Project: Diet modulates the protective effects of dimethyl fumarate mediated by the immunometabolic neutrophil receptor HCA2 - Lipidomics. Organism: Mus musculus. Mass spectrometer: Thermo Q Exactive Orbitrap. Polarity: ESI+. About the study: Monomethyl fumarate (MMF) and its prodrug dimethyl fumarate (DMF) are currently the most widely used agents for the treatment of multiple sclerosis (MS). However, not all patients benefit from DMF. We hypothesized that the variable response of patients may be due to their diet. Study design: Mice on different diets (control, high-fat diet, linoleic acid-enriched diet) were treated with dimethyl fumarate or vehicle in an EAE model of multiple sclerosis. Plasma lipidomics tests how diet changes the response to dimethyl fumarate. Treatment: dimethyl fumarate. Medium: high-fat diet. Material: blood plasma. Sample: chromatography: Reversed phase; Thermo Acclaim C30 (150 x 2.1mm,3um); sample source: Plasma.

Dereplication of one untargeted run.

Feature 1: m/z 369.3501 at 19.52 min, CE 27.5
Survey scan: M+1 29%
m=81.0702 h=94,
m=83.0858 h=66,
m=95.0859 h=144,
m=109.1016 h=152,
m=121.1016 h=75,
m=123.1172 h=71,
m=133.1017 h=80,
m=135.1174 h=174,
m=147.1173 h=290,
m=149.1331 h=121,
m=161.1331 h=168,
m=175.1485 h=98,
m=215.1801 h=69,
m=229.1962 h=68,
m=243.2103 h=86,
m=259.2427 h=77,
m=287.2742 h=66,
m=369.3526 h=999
Composition C27H45+; not identified further.
Peak formulas, by exact mass: 369.3526 C27H45+ (precursor) | 287.2742 C21H35+ | 259.2427 C19H31+ | 243.2103 C18H27+ | 229.1962 C17H25+ | 215.1801 C16H23+ | 175.1485 C13H19+ | 161.1331 C12H17+ | 149.1331 C11H17+ | 147.1173 C11H15+ | 135.1174 C10H15+ | 133.1017 C10H13+ | 123.1172 C9H15+ | 121.1016 C9H13+ | 109.1016 C8H13+ | 95.0859 C7H11+ | 83.0858 C6H11+ | 81.0702 C6H9+

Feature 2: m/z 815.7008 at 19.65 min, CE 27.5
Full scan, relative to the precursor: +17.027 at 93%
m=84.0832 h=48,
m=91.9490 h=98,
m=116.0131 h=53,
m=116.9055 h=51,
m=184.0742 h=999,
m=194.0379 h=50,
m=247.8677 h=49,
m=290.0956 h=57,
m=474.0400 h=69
Lipid: SM 42:1;O2 (C47H95N2O6P, [M+H]+).
Peak formulas, by exact mass: 184.0742 C5H15NO4P+

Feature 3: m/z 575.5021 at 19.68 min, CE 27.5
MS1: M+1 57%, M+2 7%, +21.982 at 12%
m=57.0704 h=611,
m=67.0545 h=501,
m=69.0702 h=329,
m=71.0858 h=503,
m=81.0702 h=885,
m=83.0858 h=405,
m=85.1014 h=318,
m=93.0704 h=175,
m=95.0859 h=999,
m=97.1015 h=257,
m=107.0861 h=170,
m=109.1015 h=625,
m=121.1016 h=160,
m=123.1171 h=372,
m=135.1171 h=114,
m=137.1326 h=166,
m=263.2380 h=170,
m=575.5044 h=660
Composition C37H67O4+; not identified further.
Peak formulas, by exact mass: 575.5044 C37H67O4+ (precursor) | 263.2380 C18H31O+ | 137.1326 C10H17+ | 135.1171 C10H15+ | 123.1171 C9H15+ | 121.1016 C9H13+ | 109.1015 C8H13+ | 107.0861 C8H11+ | 97.1015 C7H13+ | 95.0859 C7H11+ | 93.0704 C7H9+ | 85.1014 C6H13+ | 83.0858 C6H11+ | 81.0702 C6H9+ | 71.0858 C5H11+ | 69.0702 C5H9+ | 67.0545 C5H7+ | 57.0704 C4H9+

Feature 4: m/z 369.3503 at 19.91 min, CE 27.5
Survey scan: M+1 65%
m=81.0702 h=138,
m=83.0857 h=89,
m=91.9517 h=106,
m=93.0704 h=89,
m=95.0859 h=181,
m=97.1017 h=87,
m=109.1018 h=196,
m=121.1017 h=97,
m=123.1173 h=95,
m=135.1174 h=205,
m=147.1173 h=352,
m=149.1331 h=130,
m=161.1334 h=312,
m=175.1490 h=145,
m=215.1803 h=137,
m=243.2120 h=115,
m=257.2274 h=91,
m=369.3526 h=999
Composition C27H45+; not identified further.
Peak formulas, by exact mass: 369.3526 C27H45+ (precursor) | 257.2274 C19H29+ | 243.2120 C18H27+ | 215.1803 C16H23+ | 175.1490 C13H19+ | 161.1334 C12H17+ | 149.1331 C11H17+ | 147.1173 C11H15+ | 135.1174 C10H15+ | 123.1173 C9H15+ | 121.1017 C9H13+ | 109.1018 C8H13+ | 97.1017 C7H13+ | 95.0859 C7H11+ | 93.0704 C7H9+ | 83.0857 C6H11+ | 81.0702 C6H9+

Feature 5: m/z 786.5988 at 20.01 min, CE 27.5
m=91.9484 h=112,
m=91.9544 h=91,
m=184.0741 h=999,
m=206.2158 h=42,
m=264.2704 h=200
Lipid: PC 36:2 (C44H84NO8P, [M+H]+).
Peak formulas, by exact mass: 264.2704 C18H34N+ | 184.0741 C5H15NO4P+

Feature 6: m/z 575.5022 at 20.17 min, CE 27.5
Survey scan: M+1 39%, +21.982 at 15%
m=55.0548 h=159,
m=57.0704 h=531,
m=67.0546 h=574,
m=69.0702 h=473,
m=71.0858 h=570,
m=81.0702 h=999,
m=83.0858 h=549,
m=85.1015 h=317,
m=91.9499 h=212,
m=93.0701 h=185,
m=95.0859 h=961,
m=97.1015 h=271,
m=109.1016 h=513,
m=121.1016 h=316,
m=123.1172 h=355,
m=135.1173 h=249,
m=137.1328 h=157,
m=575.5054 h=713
Composition C37H67O4+; not identified further. Likely class: Glycerolipids.
Peak formulas, by exact mass: 575.5054 C37H67O4+ (precursor) | 137.1328 C10H17+ | 135.1173 C10H15+ | 123.1172 C9H15+ | 121.1016 C9H13+ | 109.1016 C8H13+ | 97.1015 C7H13+ | 95.0859 C7H11+ | 93.0701 C7H9+ | 85.1015 C6H13+ | 83.0858 C6H11+ | 81.0702 C6H9+ | 71.0858 C5H11+ | 69.0702 C5H9+ | 67.0546 C5H7+ | 57.0704 C4H9+ | 55.0548 C4H7+

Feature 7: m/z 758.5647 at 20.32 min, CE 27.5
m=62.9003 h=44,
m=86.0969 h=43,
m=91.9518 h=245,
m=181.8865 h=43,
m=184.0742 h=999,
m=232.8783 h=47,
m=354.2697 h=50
phosphatidylcholine; PC 34:2; C42H80NO8P; [M+H]+.
Peak formulas, by exact mass: 184.0742 C5H15NO4P+ | 86.0969 C5H12N+

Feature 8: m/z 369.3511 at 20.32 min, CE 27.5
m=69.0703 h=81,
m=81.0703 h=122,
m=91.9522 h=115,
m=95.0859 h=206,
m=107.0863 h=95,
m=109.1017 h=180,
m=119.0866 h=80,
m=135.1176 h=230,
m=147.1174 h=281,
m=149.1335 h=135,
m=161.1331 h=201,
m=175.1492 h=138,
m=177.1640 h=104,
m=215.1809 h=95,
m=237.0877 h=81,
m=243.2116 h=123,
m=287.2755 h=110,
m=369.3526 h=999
Composition C27H45+; not identified further. Likely class: Steroids and steroid derivatives.
Peak formulas, by exact mass: 369.3526 C27H45+ (precursor) | 287.2755 C21H35+ | 243.2116 C18H27+ | 215.1809 C16H23+ | 177.1640 C13H21+ | 175.1492 C13H19+ | 161.1331 C12H17+ | 149.1335 C11H17+ | 147.1174 C11H15+ | 135.1176 C10H15+ | 119.0866 C9H11+ | 109.1017 C8H13+ | 107.0863 C8H11+ | 95.0859 C7H11+ | 81.0703 C6H9+ | 69.0703 C5H9+

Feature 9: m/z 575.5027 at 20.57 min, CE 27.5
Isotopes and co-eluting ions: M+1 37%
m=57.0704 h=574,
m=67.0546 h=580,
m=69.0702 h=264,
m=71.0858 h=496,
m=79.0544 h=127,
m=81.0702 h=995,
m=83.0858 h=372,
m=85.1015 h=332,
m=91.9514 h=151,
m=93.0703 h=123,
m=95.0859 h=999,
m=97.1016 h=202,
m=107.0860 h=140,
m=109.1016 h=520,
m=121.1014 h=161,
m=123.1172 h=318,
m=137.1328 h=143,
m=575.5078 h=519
Composition C37H67O4+; not identified further.
Peak formulas, by exact mass: 575.5078 C37H67O4+ (precursor) | 137.1328 C10H17+ | 123.1172 C9H15+ | 121.1014 C9H13+ | 109.1016 C8H13+ | 107.0860 C8H11+ | 97.1016 C7H13+ | 95.0859 C7H11+ | 93.0703 C7H9+ | 85.1015 C6H13+ | 83.0858 C6H11+ | 81.0702 C6H9+ | 79.0544 C6H7+ | 71.0858 C5H11+ | 69.0702 C5H9+ | 67.0546 C5H7+ | 57.0704 C4H9+

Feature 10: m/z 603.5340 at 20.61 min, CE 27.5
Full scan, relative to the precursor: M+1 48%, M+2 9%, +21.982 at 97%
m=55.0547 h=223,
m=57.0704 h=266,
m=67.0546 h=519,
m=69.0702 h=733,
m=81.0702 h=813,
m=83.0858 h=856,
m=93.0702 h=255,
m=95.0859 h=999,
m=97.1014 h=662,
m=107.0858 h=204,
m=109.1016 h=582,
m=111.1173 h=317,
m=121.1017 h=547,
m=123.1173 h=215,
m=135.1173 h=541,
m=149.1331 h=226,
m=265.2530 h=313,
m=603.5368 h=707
Ion C39H71O4+, likely [M+H-H2O]+ of C39H72O5; structure open. Likely class: Glycerolipids.
Peak formulas, by exact mass: 603.5368 C39H71O4+ (precursor) | 265.2530 C18H33O+ | 149.1331 C11H17+ | 135.1173 C10H15+ | 123.1173 C9H15+ | 121.1017 C9H13+ | 111.1173 C8H15+ | 109.1016 C8H13+ | 107.0858 C8H11+ | 97.1014 C7H13+ | 95.0859 C7H11+ | 93.0702 C7H9+ | 83.0858 C6H11+ | 81.0702 C6H9+ | 69.0702 C5H9+ | 67.0546 C5H7+ | 57.0704 C4H9+ | 55.0547 C4H7+

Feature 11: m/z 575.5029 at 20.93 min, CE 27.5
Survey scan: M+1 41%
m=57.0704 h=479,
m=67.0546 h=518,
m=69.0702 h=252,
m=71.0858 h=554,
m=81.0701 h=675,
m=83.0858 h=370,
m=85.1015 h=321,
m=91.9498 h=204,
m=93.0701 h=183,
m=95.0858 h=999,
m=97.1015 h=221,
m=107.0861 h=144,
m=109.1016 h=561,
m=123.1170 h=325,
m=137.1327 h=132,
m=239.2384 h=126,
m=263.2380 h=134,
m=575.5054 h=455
Composition C37H67O4+; not identified further. Likely class: Glycerolipids.
Peak formulas, by exact mass: 575.5054 C37H67O4+ (precursor) | 263.2380 C18H31O+ | 239.2384 C16H31O+ | 137.1327 C10H17+ | 123.1170 C9H15+ | 109.1016 C8H13+ | 107.0861 C8H11+ | 97.1015 C7H13+ | 95.0858 C7H11+ | 93.0701 C7H9+ | 85.1015 C6H13+ | 83.0858 C6H11+ | 81.0701 C6H9+ | 71.0858 C5H11+ | 69.0702 C5H9+ | 67.0546 C5H7+ | 57.0704 C4H9+

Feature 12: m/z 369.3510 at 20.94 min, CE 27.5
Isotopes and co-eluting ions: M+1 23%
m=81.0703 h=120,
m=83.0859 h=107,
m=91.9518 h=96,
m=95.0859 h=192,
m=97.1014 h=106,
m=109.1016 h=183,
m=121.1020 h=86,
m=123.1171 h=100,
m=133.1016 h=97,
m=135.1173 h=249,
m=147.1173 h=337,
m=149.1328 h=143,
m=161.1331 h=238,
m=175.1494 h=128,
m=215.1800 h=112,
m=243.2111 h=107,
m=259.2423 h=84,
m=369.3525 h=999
Composition C27H45+; not identified further. Likely class: Steroids and steroid derivatives.
Peak formulas, by exact mass: 369.3525 C27H45+ (precursor) | 259.2423 C19H31+ | 243.2111 C18H27+ | 215.1800 C16H23+ | 175.1494 C13H19+ | 161.1331 C12H17+ | 149.1328 C11H17+ | 147.1173 C11H15+ | 135.1173 C10H15+ | 133.1016 C10H13+ | 123.1171 C9H15+ | 121.1020 C9H13+ | 109.1016 C8H13+ | 97.1014 C7H13+ | 95.0859 C7H11+ | 83.0859 C6H11+ | 81.0703 C6H9+

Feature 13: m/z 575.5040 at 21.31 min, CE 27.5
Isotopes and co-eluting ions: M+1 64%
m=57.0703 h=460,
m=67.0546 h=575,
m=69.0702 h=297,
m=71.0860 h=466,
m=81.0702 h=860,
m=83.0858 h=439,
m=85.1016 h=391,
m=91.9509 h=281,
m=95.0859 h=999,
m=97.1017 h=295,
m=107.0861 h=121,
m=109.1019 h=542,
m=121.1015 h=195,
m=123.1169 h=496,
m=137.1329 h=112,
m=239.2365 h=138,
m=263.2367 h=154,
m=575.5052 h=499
Composition C37H67O4+; not identified further.
Peak formulas, by exact mass: 575.5052 C37H67O4+ (precursor) | 263.2367 C18H31O+ | 239.2365 C16H31O+ | 137.1329 C10H17+ | 123.1169 C9H15+ | 121.1015 C9H13+ | 109.1019 C8H13+ | 107.0861 C8H11+ | 97.1017 C7H13+ | 95.0859 C7H11+ | 85.1016 C6H13+ | 83.0858 C6H11+ | 81.0702 C6H9+ | 71.0860 C5H11+ | 69.0702 C5H9+ | 67.0546 C5H7+ | 57.0703 C4H9+

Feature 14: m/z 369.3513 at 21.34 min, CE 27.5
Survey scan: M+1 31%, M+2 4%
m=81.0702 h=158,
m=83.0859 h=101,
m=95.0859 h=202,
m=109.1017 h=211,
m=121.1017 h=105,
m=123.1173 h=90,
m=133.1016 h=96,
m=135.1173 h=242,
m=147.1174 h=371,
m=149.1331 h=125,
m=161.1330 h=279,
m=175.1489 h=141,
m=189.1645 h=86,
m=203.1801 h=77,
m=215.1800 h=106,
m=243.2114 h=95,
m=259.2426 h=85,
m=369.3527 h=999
Composition C27H45+; not identified further. May be an in-source fragment.
Peak formulas, by exact mass: 369.3527 C27H45+ (precursor) | 259.2426 C19H31+ | 243.2114 C18H27+ | 215.1800 C16H23+ | 203.1801 C15H23+ | 189.1645 C14H21+ | 175.1489 C13H19+ | 161.1330 C12H17+ | 149.1331 C11H17+ | 147.1174 C11H15+ | 135.1173 C10H15+ | 133.1016 C10H13+ | 123.1173 C9H15+ | 121.1017 C9H13+ | 109.1017 C8H13+ | 95.0859 C7H11+ | 83.0859 C6H11+ | 81.0702 C6H9+

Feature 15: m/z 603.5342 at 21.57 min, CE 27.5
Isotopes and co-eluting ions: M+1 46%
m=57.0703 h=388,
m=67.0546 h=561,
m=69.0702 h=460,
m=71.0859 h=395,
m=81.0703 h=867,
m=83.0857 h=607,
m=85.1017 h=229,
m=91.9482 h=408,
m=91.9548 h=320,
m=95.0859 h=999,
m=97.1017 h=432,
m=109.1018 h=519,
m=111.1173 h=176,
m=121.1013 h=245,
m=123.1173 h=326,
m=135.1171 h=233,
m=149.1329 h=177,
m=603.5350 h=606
Ion C39H71O4+, likely [M+H-H2O]+ of C39H72O5; structure open.
Peak formulas, by exact mass: 603.5350 C39H71O4+ (precursor) | 149.1329 C11H17+ | 135.1171 C10H15+ | 123.1173 C9H15+ | 121.1013 C9H13+ | 111.1173 C8H15+ | 109.1018 C8H13+ | 97.1017 C7H13+ | 95.0859 C7H11+ | 85.1017 C6H13+ | 83.0857 C6H11+ | 81.0703 C6H9+ | 71.0859 C5H11+ | 69.0702 C5H9+ | 67.0546 C5H7+ | 57.0703 C4H9+

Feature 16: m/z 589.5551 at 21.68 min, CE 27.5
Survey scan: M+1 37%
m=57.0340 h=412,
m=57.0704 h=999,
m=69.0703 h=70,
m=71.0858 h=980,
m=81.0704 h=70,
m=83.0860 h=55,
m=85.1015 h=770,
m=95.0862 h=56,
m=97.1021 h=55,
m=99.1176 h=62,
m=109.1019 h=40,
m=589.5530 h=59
Composition C39H73O3+; not identified further.
Peak formulas, by exact mass: 589.5530 C39H73O3+ (precursor) | 109.1019 C8H13+ | 99.1176 C7H15+ | 97.1021 C7H13+ | 95.0862 C7H11+ | 85.1015 C6H13+ | 83.0860 C6H11+ | 81.0704 C6H9+ | 71.0858 C5H11+ | 69.0703 C5H9+ | 57.0704 C4H9+ | 57.0340 C3H5O+

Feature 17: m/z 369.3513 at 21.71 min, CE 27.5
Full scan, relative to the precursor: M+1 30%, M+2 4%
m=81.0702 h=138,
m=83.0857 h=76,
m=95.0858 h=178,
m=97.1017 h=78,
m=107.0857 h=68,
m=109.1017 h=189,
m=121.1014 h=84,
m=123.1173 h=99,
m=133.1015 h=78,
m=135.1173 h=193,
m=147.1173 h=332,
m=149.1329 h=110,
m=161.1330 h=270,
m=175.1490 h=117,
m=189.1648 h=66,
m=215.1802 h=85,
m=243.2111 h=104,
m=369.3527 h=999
Composition C27H45+; not identified further. Likely class: Steroids and steroid derivatives. May be an in-source fragment.
Peak formulas, by exact mass: 369.3527 C27H45+ (precursor) | 243.2111 C18H27+ | 215.1802 C16H23+ | 189.1648 C14H21+ | 175.1490 C13H19+ | 161.1330 C12H17+ | 149.1329 C11H17+ | 147.1173 C11H15+ | 135.1173 C10H15+ | 133.1015 C10H13+ | 123.1173 C9H15+ | 121.1014 C9H13+ | 109.1017 C8H13+ | 107.0857 C8H11+ | 97.1017 C7H13+ | 95.0858 C7H11+ | 83.0857 C6H11+ | 81.0702 C6H9+

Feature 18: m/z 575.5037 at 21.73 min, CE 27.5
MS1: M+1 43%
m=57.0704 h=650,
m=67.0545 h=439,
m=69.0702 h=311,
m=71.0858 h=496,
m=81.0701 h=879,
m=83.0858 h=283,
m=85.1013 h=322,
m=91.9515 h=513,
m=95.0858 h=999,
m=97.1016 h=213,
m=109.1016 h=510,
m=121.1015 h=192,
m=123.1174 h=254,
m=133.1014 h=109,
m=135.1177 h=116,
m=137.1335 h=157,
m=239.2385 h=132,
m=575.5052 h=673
Composition C37H67O4+; not identified further. Likely class: Glycerolipids.
Peak formulas, by exact mass: 575.5052 C37H67O4+ (precursor) | 239.2385 C16H31O+ | 137.1335 C10H17+ | 135.1177 C10H15+ | 133.1014 C10H13+ | 123.1174 C9H15+ | 121.1015 C9H13+ | 109.1016 C8H13+ | 97.1016 C7H13+ | 95.0858 C7H11+ | 85.1013 C6H13+ | 83.0858 C6H11+ | 81.0701 C6H9+ | 71.0858 C5H11+ | 69.0702 C5H9+ | 67.0545 C5H7+ | 57.0704 C4H9+

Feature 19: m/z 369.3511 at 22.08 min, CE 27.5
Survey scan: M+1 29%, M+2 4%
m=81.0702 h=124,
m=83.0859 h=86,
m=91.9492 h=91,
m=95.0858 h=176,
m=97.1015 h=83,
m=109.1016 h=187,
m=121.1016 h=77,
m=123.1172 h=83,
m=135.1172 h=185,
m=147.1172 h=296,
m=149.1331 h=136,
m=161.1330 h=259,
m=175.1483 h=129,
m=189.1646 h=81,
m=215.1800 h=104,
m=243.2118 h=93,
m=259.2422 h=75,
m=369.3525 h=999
Composition C27H45+; not identified further. May be an in-source fragment.
Peak formulas, by exact mass: 369.3525 C27H45+ (precursor) | 259.2422 C19H31+ | 243.2118 C18H27+ | 215.1800 C16H23+ | 189.1646 C14H21+ | 175.1483 C13H19+ | 161.1330 C12H17+ | 149.1331 C11H17+ | 147.1172 C11H15+ | 135.1172 C10H15+ | 123.1172 C9H15+ | 121.1016 C9H13+ | 109.1016 C8H13+ | 97.1015 C7H13+ | 95.0858 C7H11+ | 83.0859 C6H11+ | 81.0702 C6H9+

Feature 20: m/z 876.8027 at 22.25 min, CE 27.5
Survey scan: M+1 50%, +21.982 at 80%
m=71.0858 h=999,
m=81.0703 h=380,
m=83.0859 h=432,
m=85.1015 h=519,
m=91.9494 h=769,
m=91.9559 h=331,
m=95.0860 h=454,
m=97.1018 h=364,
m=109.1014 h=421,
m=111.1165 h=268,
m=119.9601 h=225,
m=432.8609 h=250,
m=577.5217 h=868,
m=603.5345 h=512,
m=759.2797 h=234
Level 3: TG 52:2 | C55H102O6 | [M+NH4]+.
Peak formulas, by exact mass: 603.5345 C39H71O4+ | 577.5217 C37H69O4+ | 111.1165 C8H15+ | 109.1014 C8H13+ | 97.1018 C7H13+ | 95.0860 C7H11+ | 85.1015 C6H13+ | 83.0859 C6H11+ | 81.0703 C6H9+ | 71.0858 C5H11+

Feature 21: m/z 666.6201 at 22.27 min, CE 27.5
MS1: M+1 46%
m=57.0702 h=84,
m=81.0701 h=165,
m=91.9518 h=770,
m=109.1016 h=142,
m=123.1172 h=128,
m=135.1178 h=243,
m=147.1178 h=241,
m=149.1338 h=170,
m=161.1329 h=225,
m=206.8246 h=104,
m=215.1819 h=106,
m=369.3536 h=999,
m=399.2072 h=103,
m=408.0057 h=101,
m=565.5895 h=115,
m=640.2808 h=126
[M+NH4]+ of CE 18:2, C45H76O2 (rule-based lipid annotation).
Peak formulas, by exact mass: 369.3536 C27H45+ | 215.1819 C16H23+ | 161.1329 C12H17+ | 149.1338 C11H17+ | 147.1178 C11H15+ | 135.1178 C10H15+ | 123.1172 C9H15+ | 109.1016 C8H13+ | 81.0701 C6H9+ | 57.0702 C4H9+

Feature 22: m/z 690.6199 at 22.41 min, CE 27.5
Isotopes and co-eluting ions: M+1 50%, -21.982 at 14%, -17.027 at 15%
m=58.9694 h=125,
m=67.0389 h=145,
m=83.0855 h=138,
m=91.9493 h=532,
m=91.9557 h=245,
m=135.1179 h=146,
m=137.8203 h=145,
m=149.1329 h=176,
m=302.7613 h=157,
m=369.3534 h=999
[M+NH4]+ of CE 20:4, C47H76O2 (rule-based lipid annotation).
Peak formulas, by exact mass: 369.3534 C27H45+ | 149.1329 C11H17+ | 135.1179 C10H15+ | 83.0855 C6H11+

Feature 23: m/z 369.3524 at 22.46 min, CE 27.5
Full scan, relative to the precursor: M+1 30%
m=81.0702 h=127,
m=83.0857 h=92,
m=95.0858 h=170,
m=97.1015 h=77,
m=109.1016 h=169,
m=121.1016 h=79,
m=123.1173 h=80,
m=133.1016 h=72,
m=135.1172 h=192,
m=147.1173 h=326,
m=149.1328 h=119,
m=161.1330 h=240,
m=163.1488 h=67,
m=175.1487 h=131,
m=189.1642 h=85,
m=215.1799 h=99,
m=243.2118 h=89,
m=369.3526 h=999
Composition C27H45+; not identified further.
Peak formulas, by exact mass: 369.3526 C27H45+ (precursor) | 243.2118 C18H27+ | 215.1799 C16H23+ | 189.1642 C14H21+ | 175.1487 C13H19+ | 163.1488 C12H19+ | 161.1330 C12H17+ | 149.1328 C11H17+ | 147.1173 C11H15+ | 135.1172 C10H15+ | 133.1016 C10H13+ | 123.1173 C9H15+ | 121.1016 C9H13+ | 109.1016 C8H13+ | 97.1015 C7H13+ | 95.0858 C7H11+ | 83.0857 C6H11+ | 81.0702 C6H9+

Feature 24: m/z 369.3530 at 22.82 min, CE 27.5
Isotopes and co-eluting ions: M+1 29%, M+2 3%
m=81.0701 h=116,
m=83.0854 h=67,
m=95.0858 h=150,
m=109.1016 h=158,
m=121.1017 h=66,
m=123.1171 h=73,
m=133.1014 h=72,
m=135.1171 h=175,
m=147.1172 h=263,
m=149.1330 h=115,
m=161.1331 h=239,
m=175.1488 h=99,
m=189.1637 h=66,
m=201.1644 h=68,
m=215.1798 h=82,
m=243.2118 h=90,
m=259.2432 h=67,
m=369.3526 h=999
Composition C27H45+; not identified further.
Peak formulas, by exact mass: 369.3526 C27H45+ (precursor) | 259.2432 C19H31+ | 243.2118 C18H27+ | 215.1798 C16H23+ | 201.1644 C15H21+ | 189.1637 C14H21+ | 175.1488 C13H19+ | 161.1331 C12H17+ | 149.1330 C11H17+ | 147.1172 C11H15+ | 135.1171 C10H15+ | 133.1014 C10H13+ | 123.1171 C9H15+ | 121.1017 C9H13+ | 109.1016 C8H13+ | 95.0858 C7H11+ | 83.0854 C6H11+ | 81.0701 C6H9+

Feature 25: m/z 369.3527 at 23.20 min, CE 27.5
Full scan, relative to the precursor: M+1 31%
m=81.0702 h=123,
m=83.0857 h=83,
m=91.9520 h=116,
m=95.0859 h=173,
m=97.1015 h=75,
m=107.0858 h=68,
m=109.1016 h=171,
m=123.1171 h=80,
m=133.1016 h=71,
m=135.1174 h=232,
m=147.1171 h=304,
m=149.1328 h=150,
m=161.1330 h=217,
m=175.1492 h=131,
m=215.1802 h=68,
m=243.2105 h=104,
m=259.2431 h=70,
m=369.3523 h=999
Composition C27H45+; not identified further. Likely class: Steroids and steroid derivatives.
Peak formulas, by exact mass: 369.3523 C27H45+ (precursor) | 259.2431 C19H31+ | 243.2105 C18H27+ | 215.1802 C16H23+ | 175.1492 C13H19+ | 161.1330 C12H17+ | 149.1328 C11H17+ | 147.1171 C11H15+ | 135.1174 C10H15+ | 133.1016 C10H13+ | 123.1171 C9H15+ | 109.1016 C8H13+ | 107.0858 C8H11+ | 97.1015 C7H13+ | 95.0859 C7H11+ | 83.0857 C6H11+ | 81.0702 C6H9+

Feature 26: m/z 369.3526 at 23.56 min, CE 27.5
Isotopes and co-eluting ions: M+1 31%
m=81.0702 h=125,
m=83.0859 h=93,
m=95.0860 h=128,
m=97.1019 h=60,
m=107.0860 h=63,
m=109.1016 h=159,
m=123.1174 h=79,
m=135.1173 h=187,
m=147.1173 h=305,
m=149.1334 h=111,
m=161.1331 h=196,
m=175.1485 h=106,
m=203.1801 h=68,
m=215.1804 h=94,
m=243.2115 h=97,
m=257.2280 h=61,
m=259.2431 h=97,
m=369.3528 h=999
Composition C27H45+; not identified further.
Peak formulas, by exact mass: 369.3528 C27H45+ (precursor) | 259.2431 C19H31+ | 257.2280 C19H29+ | 243.2115 C18H27+ | 215.1804 C16H23+ | 203.1801 C15H23+ | 175.1485 C13H19+ | 161.1331 C12H17+ | 149.1334 C11H17+ | 147.1173 C11H15+ | 135.1173 C10H15+ | 123.1174 C9H15+ | 109.1016 C8H13+ | 107.0860 C8H11+ | 97.1019 C7H13+ | 95.0860 C7H11+ | 83.0859 C6H11+ | 81.0702 C6H9+

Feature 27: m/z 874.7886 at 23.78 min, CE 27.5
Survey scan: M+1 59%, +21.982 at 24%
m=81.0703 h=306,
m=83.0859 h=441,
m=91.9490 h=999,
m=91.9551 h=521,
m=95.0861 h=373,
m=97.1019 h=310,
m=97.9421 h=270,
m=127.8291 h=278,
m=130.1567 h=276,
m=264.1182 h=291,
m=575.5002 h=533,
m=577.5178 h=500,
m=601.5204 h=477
[M+NH4]+ of TG 52:3, C55H100O6 (rule-based lipid annotation).
Peak formulas, by exact mass: 601.5204 C39H69O4+ | 577.5178 C37H69O4+ | 575.5002 C37H67O4+ | 97.1019 C7H13+ | 95.0861 C7H11+ | 83.0859 C6H11+ | 81.0703 C6H9+

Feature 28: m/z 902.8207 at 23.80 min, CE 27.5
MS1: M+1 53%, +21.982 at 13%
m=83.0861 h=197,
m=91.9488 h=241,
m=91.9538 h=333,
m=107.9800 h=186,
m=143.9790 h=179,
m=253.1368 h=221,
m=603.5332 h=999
triacylglycerol; TG 54:3; C57H104O6; [M+NH4]+.
Peak formulas, by exact mass: 603.5332 C39H71O4+ | 83.0861 C6H11+

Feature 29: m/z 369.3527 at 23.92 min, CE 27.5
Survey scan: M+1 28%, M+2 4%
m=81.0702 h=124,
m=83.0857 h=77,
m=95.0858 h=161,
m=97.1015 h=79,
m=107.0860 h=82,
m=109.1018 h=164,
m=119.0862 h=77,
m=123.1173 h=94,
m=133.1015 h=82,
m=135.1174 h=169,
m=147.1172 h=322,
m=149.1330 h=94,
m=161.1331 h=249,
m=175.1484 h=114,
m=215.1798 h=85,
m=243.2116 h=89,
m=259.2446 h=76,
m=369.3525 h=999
Composition C27H45+; not identified further.
Peak formulas, by exact mass: 369.3525 C27H45+ (precursor) | 259.2446 C19H31+ | 243.2116 C18H27+ | 215.1798 C16H23+ | 175.1484 C13H19+ | 161.1331 C12H17+ | 149.1330 C11H17+ | 147.1172 C11H15+ | 135.1174 C10H15+ | 133.1015 C10H13+ | 123.1173 C9H15+ | 119.0862 C9H11+ | 109.1018 C8H13+ | 107.0860 C8H11+ | 97.1015 C7H13+ | 95.0858 C7H11+ | 83.0857 C6H11+ | 81.0702 C6H9+
